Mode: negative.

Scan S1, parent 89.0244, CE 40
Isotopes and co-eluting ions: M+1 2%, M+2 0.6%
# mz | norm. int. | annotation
60.9930 | 8 | CHO3- (C2H4 lost)
62.9594 | 3 | 
71.0138 | 5 | C3H3O2- (H2O lost)
87.0089 | 4 | 
89.0244 | 100 | precursor
Assignment: Ion C3H5O3-, likely [M-H]- of C3H6O3; structure open. Class: Organooxygen compounds. Retention 86 s.
Candidates for C3H6O3 [M-H]-, with the chance of each: Dihydroxyacetone, O=C(CO)CO: 44%; Lactic acid, CC(O)C(=O)O: 13%; Glyceraldehyde, O=CC(O)CO: 9%; other: 34%

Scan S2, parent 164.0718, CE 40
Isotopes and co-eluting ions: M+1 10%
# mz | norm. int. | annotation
72.0091 | 35 | C2H2NO2- (C7H8 lost)
91.0553 | 5 | C7H7- (C2H3NO2 lost)
147.0454 | 100 | C9H7O2- (NH3 lost)
164.0719 | 48 | precursor
Assignment: C9H11NO2, seen as [M-H]-; assigned to Phenylalanine, NC(Cc1ccccc1)C(=O)O. Class: Carboxylic acids and derivatives. Retention 146 s.
Candidates for C9H11NO2 [M-H]-, with the chance of each: Phenylalanine, NC(Cc1ccccc1)C(=O)O: 97%; other: 3%

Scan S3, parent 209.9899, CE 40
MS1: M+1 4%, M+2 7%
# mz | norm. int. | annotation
50.9428 | 2 | 
75.0309 | 3 | 
80.9652 | 100 | HO3S-
102.0017 | 3 | 
120.0757 | 5 | 
121.0824 | 3 | 
121.9918 | 4 | C2H4NO3S- (C3H4OS lost)
128.0175 | 7 | C5H6NOS- (H2O3S lost)
133.9919 | 13 | C3H4NO3S- (C2H4OS lost)
209.9901 | 48 | precursor
Assignment: Ion C5H8NO4S2-, likely [M-H]- of C5H9NO4S2; structure open. Retention 176 s.

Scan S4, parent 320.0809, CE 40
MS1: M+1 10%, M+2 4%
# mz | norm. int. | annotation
87.9987 | 12 | 
89.0067 | 59 | C3H5OS-
91.0400 | 10 | C3H7O3-
114.0562 | 35 | C5H8NO2-
114.9860 | 26 | C4H3O2S-
128.0178 | 11 | C5H6NOS-
142.0335 | 13 | C6H8NOS-
150.0563 | 24 | C8H8NO2-
184.0437 | 100 | C8H10NO2S-
228.0336 | 47 | C9H10NO4S- (C3H8O3 lost)
Assignment: Level 4: C12H19NO7S | [M-H]-. Retention 181 s.

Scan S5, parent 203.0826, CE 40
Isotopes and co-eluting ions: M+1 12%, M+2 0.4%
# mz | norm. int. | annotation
72.0090 | 18 | C2H2NO2-
74.0247 | 40 | C2H4NO2- glycinate
116.0506 | 100 | C8H6N- (C3H5NO2 lost)
130.0663 | 3 | C9H8N- (C2H3NO2 lost)
142.0663 | 29 | C10H8N- (CH3NO2 lost)
159.0928 | 22 | C10H11N2- (CO2 lost)
186.0559 | 4 | C11H8NO2- (NH3 lost)
203.0826 | 67 | precursor
Assignment: [M-H]- of Tryptophan (C11H12N2O2); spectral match. NC(Cc1c[nH]c2ccccc12)C(=O)O. (Organoheterocyclic compounds > Indoles and derivatives). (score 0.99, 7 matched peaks). Retention 182 s.

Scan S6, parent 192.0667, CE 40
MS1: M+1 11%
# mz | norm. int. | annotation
61.9883 | 22 | 
74.0247 | 100 | C2H4NO2-
83.9191 | 2 | 
192.0673 | 4 | precursor
Assignment: Ion formula C10H10NO3-; adduct and structure open. Class: Carboxylic acids and derivatives. Retention 195 s.

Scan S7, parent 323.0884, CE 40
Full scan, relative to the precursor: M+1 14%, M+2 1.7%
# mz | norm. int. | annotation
68.0142 | 3 | 
70.0299 | 5 | C3H4NO-
86.0249 | 3 | 
99.0088 | 6 | C4H3O3-
114.0197 | 100 | C4H4NO3-
124.0042 | 6 | 
174.0407 | 36 | C6H8NO5-
237.7586 | 2 | 
263.0670 | 11 | C12H11N2O5- (C2H4O2 lost)
323.0884 | 55 | precursor
Assignment: The ion is best explained as C14H15N2O7-. Retention 214 s.

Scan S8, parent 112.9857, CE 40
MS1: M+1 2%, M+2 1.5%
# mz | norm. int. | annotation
56.0281 | 13 | 
58.0790 | 13 | 
68.9957 | 100 | CF3- (CO2 lost)
94.9341 | 16 | 
Assignment: Ion C2F3O2-, likely [M-H]- of C2HF3O2; structure open. Class: Carboxylic acids and derivatives. Retention 259 s.
Candidates for C2HF3O2 [M-H]-, with the chance of each: Trifluoroacetic acid, O=C(O)C(F)(F)F: 48%; 2,2-difluoro-2-hydroxyacetyl fluoride, O=C(F)C(O)(F)F: 11%; 3,3,4-trifluorodioxetane, FC1OOC1(F)F: 4%; other: 37%

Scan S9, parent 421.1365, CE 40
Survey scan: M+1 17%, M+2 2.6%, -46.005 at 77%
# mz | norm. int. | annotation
104.9680 | 3 | 
106.1396 | 3 | 
125.9323 | 4 | 
194.2310 | 3 | 
197.0596 | 3 | 
205.2313 | 3 | 
212.0833 | 12 | C12H10N3O-
234.8190 | 4 | 
255.0885 | 100 | 
375.1301 | 8 | C17H19N4O6- (CH2O2 lost)
Assignment: Ion formula C18H21N4O8-; adduct and structure open. Class: Pteridines and derivatives. Retention 268 s.

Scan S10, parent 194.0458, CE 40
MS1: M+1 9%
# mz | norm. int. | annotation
72.0509 | 2 | 
108.0456 | 12 | C6H6NO- (C3H2O3 lost)
140.0479 | 2 | 
143.8383 | 3 | 
150.0562 | 100 | C8H8NO2- (CO2 lost)
194.0459 | 22 | precursor
Assignment: Ion C9H8NO4-, likely [M-H]- of C9H9NO4; structure open. Retention 279 s.
Candidates for C9H9NO4 [M-H]-, with the chance of each: N-Acetyl Mesalazine, CC(=O)Nc1ccc(O)c(C(=O)O)c1: 16%; 4-acetamidosalicylic acid, CC(=O)Nc1ccc(C(=O)O)c(O)c1: 9%; other: 75%

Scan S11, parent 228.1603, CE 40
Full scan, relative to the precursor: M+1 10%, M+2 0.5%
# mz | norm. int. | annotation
73.9495 | 3 | 
78.0151 | 3 | 
167.1441 | 28 | C11H19O- (CH3NO2 lost)
177.7952 | 4 | 
210.1501 | 5 | C12H20NO2- (H2O lost)
211.1335 | 23 | C12H19O3- (NH3 lost)
228.1604 | 100 | precursor
Assignment: Ion C12H22NO3-, likely [M-H]- of C12H23NO3; structure open. Class: Fatty Acyls. Retention 354 s.
Candidates for C12H23NO3 [M-H]-, with the chance of each: 12-amino-12-oxododecanoic acid, NC(=O)CCCCCCCCCCC(=O)O (in silico): 17%; other: 83%

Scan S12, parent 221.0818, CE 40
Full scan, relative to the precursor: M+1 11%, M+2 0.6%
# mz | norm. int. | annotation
120.0217 | 11 | C7H4O2-•
121.0296 | 100 | C7H5O2-
221.0819 | 18 | precursor
Assignment: Ion C12H13O4-, likely [M-H]- of C12H14O4; structure open. Class: Benzene and substituted derivatives. Retention 376 s.

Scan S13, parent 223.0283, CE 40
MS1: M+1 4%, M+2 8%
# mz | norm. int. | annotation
74.9906 | 9 | C2H3OS-
93.0012 | 8 | C2H5O2S-
147.1820 | 1 | 
149.0095 | 11 | C4H5O6- (C3H6S lost)
172.8920 | 1 | 
203.0274 | 1 | 
206.9971 | 4 | C6H7O6S- (CH4 lost)
223.0283 | 100 | precursor
Assignment: C7H11O6S- fits the precursor and fragments; [M-H]- of C7H12O6S. Structure not assigned. Retention 385 s.

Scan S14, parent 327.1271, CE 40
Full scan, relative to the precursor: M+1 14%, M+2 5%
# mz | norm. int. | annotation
61.9882 | 1 | 
69.9618 | 1 | 
79.9574 | 2 | 
183.0120 | 33 | C8H7O3S-
184.0200 | 13 | C8H8O3S-•
190.9549 | 1 | 
216.0096 | 1 | 
309.1168 | 3 | C16H21O4S- (H2O lost)
324.0174 | 1 | 
327.1270 | 100 | precursor
Assignment: Ion C16H23O5S-, likely [M-H]- of C16H24O5S; structure open. Class: Benzene and substituted derivatives. Retention 391 s.
Candidates for C16H24O5S [M-H]-, with the chance of each: 9-(4-sulfophenyl)decanoic acid, CC(CCCCCCCC(=O)O)c1ccc(S(=O)(=O)O)cc1: 46%; other: 54%

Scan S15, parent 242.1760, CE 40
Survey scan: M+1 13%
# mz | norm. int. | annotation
83.9318 | 1 | 
136.0170 | 1 | 
146.9612 | 3 | 
174.9561 | 3 | 
181.1599 | 28 | C12H21O- (CH3NO2 lost)
198.1863 | 3 | C12H24NO- (CO2 lost)
224.1657 | 6 | C13H22NO2- (H2O lost)
225.1495 | 27 | C13H21O3- (NH3 lost)
242.1760 | 100 | precursor
Assignment: Ion C13H24NO3-, likely [M-H]- of C13H25NO3; structure open. Class: Fatty Acyls. Retention 393 s.
Candidates for C13H25NO3 [M-H]-, with the chance of each: 13-amino-13-oxotridecanoic acid, NC(=O)CCCCCCCCCCCC(=O)O (in silico): 17%; other: 83%

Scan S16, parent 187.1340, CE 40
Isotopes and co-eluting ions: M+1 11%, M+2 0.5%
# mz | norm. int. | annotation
59.0137 | 100 | C2H3O2-
125.0973 | 3 | 
187.1340 | 19 | precursor
Assignment: Ion formula C10H19O3-; adduct and structure open. Retention 418 s.

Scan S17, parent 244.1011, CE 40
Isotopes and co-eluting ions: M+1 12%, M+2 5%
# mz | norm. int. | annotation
56.0651 | 2 | 
68.9512 | 2 | 
79.9573 | 40 | 
80.9651 | 16 | HO3S-
106.9808 | 16 | C2H3O3S-
136.1132 | 14 | C9H14N-
168.9564 | 2 | 
187.0304 | 3 | 
187.8142 | 2 | 
244.1010 | 100 | precursor
Assignment: Ion formula probably C11H18NO3S-. Retention 418 s.

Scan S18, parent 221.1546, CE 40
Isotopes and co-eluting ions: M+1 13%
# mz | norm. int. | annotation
121.0295 | 1 | C7H5O2-
164.0845 | 2 | C10H12O2-•
205.1235 | 2 | C13H17O2- (CH4 lost)
206.1269 | 1 | 
207.1387 | 1 | C13H19O2- (CH2 lost)
221.1547 | 100 | precursor
Assignment: Ion formula C14H21O2-; adduct and structure open. May be an in-source fragment. Retention 441 s.

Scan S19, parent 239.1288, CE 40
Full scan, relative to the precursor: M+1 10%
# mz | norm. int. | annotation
101.0608 | 8 | C5H9O2-
102.9569 | 16 | 
111.0817 | 5 | C7H11O-
139.0401 | 14 | C7H7O3-
154.0635 | 38 | C8H10O3-•
164.0845 | 4 | 
167.1443 | 14 | C11H19O- (C2O3 lost)
182.0588 | 5 | 
195.1389 | 100 | C12H19O2- (CO2 lost)
239.1286 | 12 | precursor
Assignment: Ion C13H19O4-, likely [M-H]- of C13H20O4; structure open. Retention 445 s.
Candidates for C13H20O4 [M-H]-, with the chance of each: CC(C)CC(=O)C1=C(O)C(CC(C)C)OC1=O: 7%; CC(C)(C)C(=O)C1(O)OC(=O)C=C1C(C)(C)C (in silico): 7%; other: 86%

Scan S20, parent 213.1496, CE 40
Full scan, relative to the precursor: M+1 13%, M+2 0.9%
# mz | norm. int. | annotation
59.0137 | 100 | C2H3O2-
213.1495 | 23 | precursor
Assignment: Ion formula C12H21O3-; adduct and structure open. Retention 457 s.

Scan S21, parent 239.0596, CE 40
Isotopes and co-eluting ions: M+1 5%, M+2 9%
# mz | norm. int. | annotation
74.9907 | 5 | C2H3OS-
91.0220 | 10 | C3H7OS-
93.0014 | 5 | C2H5O2S-
102.9566 | 2 | 
149.0096 | 4 | 
206.9972 | 3 | 
223.0284 | 100 | C7H11O6S- (CH4 lost)
Assignment: Formula only (level 4): C8H16O6S, [M-H]-. Retention 458 s.

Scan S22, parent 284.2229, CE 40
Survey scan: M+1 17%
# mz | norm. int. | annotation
51.0321 | 2 | 
73.0340 | 2 | 
113.0848 | 2 | 
129.1411 | 3 | 
174.9414 | 3 | 
223.2067 | 41 | C15H27O- (CH3NO2 lost)
266.2116 | 5 | C16H28NO2- (H2O lost)
267.1955 | 19 | C16H27O3- (NH3 lost)
272.2404 | 3 | 
284.2228 | 100 | precursor
Assignment: Ion C16H30NO3-, likely [M-H]- of C16H31NO3; structure open. Class: Fatty Acyls. Retention 482 s.
Candidates for C16H31NO3 [M-H]-, with the chance of each: 16-amino-16-oxohexadecanoic acid, NC(=O)CCCCCCCCCCCCCCC(=O)O (in silico): 16%; other: 84%

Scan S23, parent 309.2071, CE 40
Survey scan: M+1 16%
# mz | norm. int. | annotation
83.0502 | 16 | C5H7O-
137.0973 | 23 | C9H13O-
139.1129 | 7 | C9H15O-
155.1079 | 25 | C9H15O2-
171.1028 | 30 | C9H15O3-
193.1233 | 15 | C12H17O2-
209.1181 | 14 | C12H17O3-
247.2066 | 10 | C17H27O- (CH2O3 lost)
291.1964 | 100 | C18H27O3- (H2O lost)
309.2071 | 79 | precursor
Assignment: Ion formula C18H29O4-; adduct and structure open. Retention 487 s.

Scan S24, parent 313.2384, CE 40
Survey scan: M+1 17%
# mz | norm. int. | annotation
58.0059 | 2 | 
97.0658 | 1 | 
99.0816 | 17 | C6H11O-
127.0765 | 3 | C7H11O2-
129.0922 | 18 | C7H13O2-
183.1391 | 37 | C11H19O2-
195.1393 | 3 | C12H19O2-
277.2172 | 3 | C18H29O2- (2 H2O lost)
295.2278 | 7 | C18H31O3- (H2O lost)
313.2383 | 100 | precursor
Assignment: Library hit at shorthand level: FA 18:1;O2 | C18H34O4 | [M-H]-. Belongs to fatty acid. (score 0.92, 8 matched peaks). Retention 496 s.

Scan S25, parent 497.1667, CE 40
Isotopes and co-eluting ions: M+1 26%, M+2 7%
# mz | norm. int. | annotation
79.9572 | 11 | 
93.0345 | 13 | C6H5O-
108.0217 | 36 | C6H4O2-•
171.9837 | 100 | C6H4O4S-•
172.9911 | 12 | C6H5O4S-
289.0539 | 4 | C15H13O4S-
417.2100 | 8 | C24H33O4S- (SO3 lost)
466.4491 | 2 | 
497.1669 | 76 | precursor
Assignment: Ion C24H33O7S2-, likely [M-H]- of C24H34O7S2; structure open. Class: Benzene and substituted derivatives. Retention 496 s.
Candidates for C24H34O7S2 [M-H]-, with the chance of each: 4-dodecyl-2-(4-sulfophenoxy)benzenesulfonic acid, CCCCCCCCCCCCc1ccc(S(=O)(=O)O)c(Oc2ccc(S(=O)(=O)O)cc2)c1: 22%; 2-dodecyl-4-(4-sulfophenoxy)benzenesulfonic acid, CCCCCCCCCCCCc1cc(Oc2ccc(S(=O)(=O)O)cc2)ccc1S(=O)(=O)O: 7%; 2-dodecyl-6-(4-sulfophenoxy)benzenesulfonic acid, CCCCCCCCCCCCc1cccc(Oc2ccc(S(=O)(=O)O)cc2)c1S(=O)(=O)O: 7%; 2-dodecyl-3-(2-sulfophenoxy)benzenesulfonic acid, CCCCCCCCCCCCc1c(Oc2ccccc2S(=O)(=O)O)cccc1S(=O)(=O)O: 5%; 5-dodecyl-2-(4-sulfophenoxy)benzenesulfonic acid, CCCCCCCCCCCCc1ccc(Oc2ccc(S(=O)(=O)O)cc2)c(S(=O)(=O)O)c1: 4%; other: 55%

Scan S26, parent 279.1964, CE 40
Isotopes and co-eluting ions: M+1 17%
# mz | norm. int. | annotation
57.0343 | 7 | 
59.0137 | 33 | C2H3O2-
102.9567 | 21 | 
135.1181 | 30 | C10H15-
154.9841 | 8 | 
179.1079 | 43 | C11H15O2-
189.1644 | 11 | C14H21- (C3H6O3 lost)
217.1956 | 21 | C16H25- (CH2O3 lost)
261.1853 | 42 | C17H25O2- (H2O lost)
279.1965 | 100 | precursor
Assignment: [M-H]- of C17H28O3. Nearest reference: FA 17:3;O; the fit is partial. Only the carbons, unsaturation and extra oxygens of the chain are known. Compound class: fatty acid. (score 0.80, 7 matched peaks). Retention 502 s.

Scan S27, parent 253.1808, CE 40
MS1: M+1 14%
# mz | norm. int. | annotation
57.0344 | 2 | C3H5O-
80.9151 | 1 | 
112.9005 | 1 | 
168.9958 | 1 | 
183.9939 | 1 | 
198.8170 | 1 | 
207.1755 | 6 | C14H23O- (CH2O2 lost)
225.2303 | 1 | 
253.1807 | 100 | precursor
Assignment: Ion formula C15H25O3-; adduct and structure open. Retention 502 s.

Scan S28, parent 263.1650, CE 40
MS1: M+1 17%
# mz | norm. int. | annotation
147.0816 | 11 | C10H11O-
191.0714 | 3 | C11H11O3- (C5H12 lost)
192.0787 | 1 | 
219.1753 | 27 | C15H23O- (CO2 lost)
224.0690 | 1 | 
263.1650 | 100 | precursor
Assignment: Ion C16H23O3-, likely [M-H]- of C16H24O3; structure open. Class: Benzene and substituted derivatives. Retention 506 s.
Candidates for C16H24O3 [M-H]-, with the chance of each: Cc1cc(C(C)(C)CC(C)(C)C)cc(C(=O)O)c1O: 13%; other: 87%

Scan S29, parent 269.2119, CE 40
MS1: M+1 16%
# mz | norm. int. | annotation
62.9639 | 3 | 
92.9280 | 2 | 
112.0787 | 1 | 
119.9559 | 2 | 
132.9793 | 2 | 
155.1077 | 5 | C9H15O2-
169.1232 | 4 | C10H17O2-
251.2020 | 5 | C16H27O2- (H2O lost)
258.9229 | 2 | 
269.2119 | 100 | precursor
Assignment: Ion formula C16H29O3-; adduct and structure open. Retention 509 s.

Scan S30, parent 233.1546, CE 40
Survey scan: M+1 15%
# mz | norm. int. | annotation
76.0776 | 1 | 
83.0501 | 2 | C5H7O-
125.0138 | 1 | 
164.9272 | 1 | 
217.1230 | 1 | C14H17O2- (CH4 lost)
233.1546 | 100 | precursor
Assignment: Ion formula C15H21O2-; adduct and structure open. Retention 515 s.

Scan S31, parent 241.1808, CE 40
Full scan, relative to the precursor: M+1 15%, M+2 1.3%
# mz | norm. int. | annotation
59.0137 | 100 | C2H3O2-
104.9541 | 2 | 
181.1600 | 11 | C12H21O- (C2H4O2 lost)
241.1807 | 55 | precursor
Assignment: Ion formula C14H25O3-; adduct and structure open. Retention 517 s.

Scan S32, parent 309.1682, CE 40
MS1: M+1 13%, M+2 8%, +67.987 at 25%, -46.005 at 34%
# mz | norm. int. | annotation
59.0137 | 56 | C2H3O2-
61.9882 | 2 | 
104.9538 | 4 | 
108.9906 | 4 | C3H2NaO3-
127.0010 | 3 | 
181.1596 | 5 | C12H21O-
208.2436 | 2 | 
241.1807 | 100 | C14H25O3- (CHNaO2 lost)
302.9755 | 2 | 
309.1693 | 11 | precursor
Assignment: Ion formula C15H26NaO5-; adduct and structure open. Another ion of the same compound would help confirm this. Retention 518 s.

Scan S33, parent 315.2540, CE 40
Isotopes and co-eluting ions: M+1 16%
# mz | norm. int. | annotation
127.1128 | 3 | C8H15O-
141.1286 | 5 | C9H17O-
155.1078 | 2 | C9H15O2-
171.1027 | 2 | C9H15O3-
171.1390 | 2 | C10H19O2-
201.1132 | 1 | C10H17O4-
279.2326 | 1 | C18H31O2- (2 H2O lost)
297.2433 | 10 | C18H33O3- (H2O lost)
313.2390 | 4 | 
315.2540 | 100 | precursor
Assignment: C18H36O4, seen as [M-H]-. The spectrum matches 9,10-Dihydroxystearic acid, CCCCCCCCC(O)C(O)CCCCCCCC(=O)O (MSI level 2). Shorthand FA 18:0;O2. Chain, branch and double-bond positions are not determined. Compound class: Lipids and lipid-like molecules / Fatty Acyls. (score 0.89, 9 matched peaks). Retention 523 s.

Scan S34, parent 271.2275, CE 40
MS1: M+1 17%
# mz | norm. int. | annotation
127.1130 | 3 | C8H15O-
141.1285 | 1 | C9H17O-
225.2226 | 2 | C15H29O- (CH2O2 lost)
253.2171 | 2 | C16H29O2- (H2O lost)
269.2126 | 1 | 
271.2278 | 100 | precursor
Assignment: Ion formula C16H31O3-; adduct and structure open. Class: Fatty Acyls. Retention 531 s.

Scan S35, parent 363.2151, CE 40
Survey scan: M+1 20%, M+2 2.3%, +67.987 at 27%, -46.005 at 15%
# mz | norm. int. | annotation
95.0503 | 2 | 
96.9600 | 2 | 
195.1389 | 14 | C12H19O2-
277.2177 | 14 | C18H29O2- (CH3NaO3 lost)
278.1132 | 2 | 
278.1842 | 7 | 
295.2078 | 2 | 
295.2278 | 100 | C18H31O3- (CHNaO2 lost)
317.2100 | 24 | C18H30NaO3- (CH2O2 lost)
363.2164 | 15 | precursor
Assignment: Ion formula C19H32NaO5-; adduct and structure open. Class: Fatty Acyls. Another ion of the same compound would help confirm this. Retention 531 s.

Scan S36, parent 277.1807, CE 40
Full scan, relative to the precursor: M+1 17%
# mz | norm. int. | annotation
147.0817 | 17 | C10H11O-
161.0974 | 2 | C11H13O-
175.1129 | 1 | 
191.0715 | 8 | C11H11O3- (C6H14 lost)
192.0793 | 1 | 
233.1911 | 37 | C16H25O- (CO2 lost)
277.1809 | 100 | precursor
Assignment: Ion formula C17H25O3-; adduct and structure open. Class: Benzene and substituted derivatives. Retention 531 s.

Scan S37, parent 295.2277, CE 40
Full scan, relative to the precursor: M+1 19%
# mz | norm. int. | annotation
57.0344 | 1 | 
59.0137 | 1 | 
113.0973 | 2 | C7H13O-
171.1029 | 14 | C9H15O3-
179.1442 | 1 | 
183.1025 | 1 | 
195.1391 | 12 | C12H19O2-
277.2173 | 30 | C18H29O2- (H2O lost)
295.2280 | 100 | precursor
Assignment: Ion formula C18H31O3-; adduct and structure open. Class: Fatty Acyls. Retention 532 s.

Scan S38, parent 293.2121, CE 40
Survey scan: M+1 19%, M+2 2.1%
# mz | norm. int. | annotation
57.0345 | 2 | C3H5O-
113.0973 | 8 | C7H13O-
125.0974 | 2 | C8H13O-
149.0975 | 1 | C10H13O-
185.1184 | 5 | C10H17O3-
195.1393 | 1 | C12H19O2- (C6H10O lost)
197.1180 | 1 | C11H17O3- (C7H12 lost)
221.1551 | 2 | C14H21O2- (C4H8O lost)
249.2228 | 1 | C17H29O- (CO2 lost)
293.2124 | 100 | precursor
Assignment: Ion formula C18H29O3-; adduct and structure open. Class: Fatty Acyls. Retention 532 s.

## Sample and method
Organism: Mus musculus
Instrument: Thermo Q Exactive HF hybrid Orbitrap
Preparation in this study: Tissue homogenized in methanol-acetonitrile-water, freeze-dried, redissolved in 50% methanol; UPLC BEH C18 with Q Exactive HF, positive and negative mode, DDA MS1 120,000 resolution, m/z 70-1050.
Time: 2 days
Material: brown adipose tissue
Treatment: room temperature control 23 C
Method: negative mode, BEH C18
Genotype: wild type
Data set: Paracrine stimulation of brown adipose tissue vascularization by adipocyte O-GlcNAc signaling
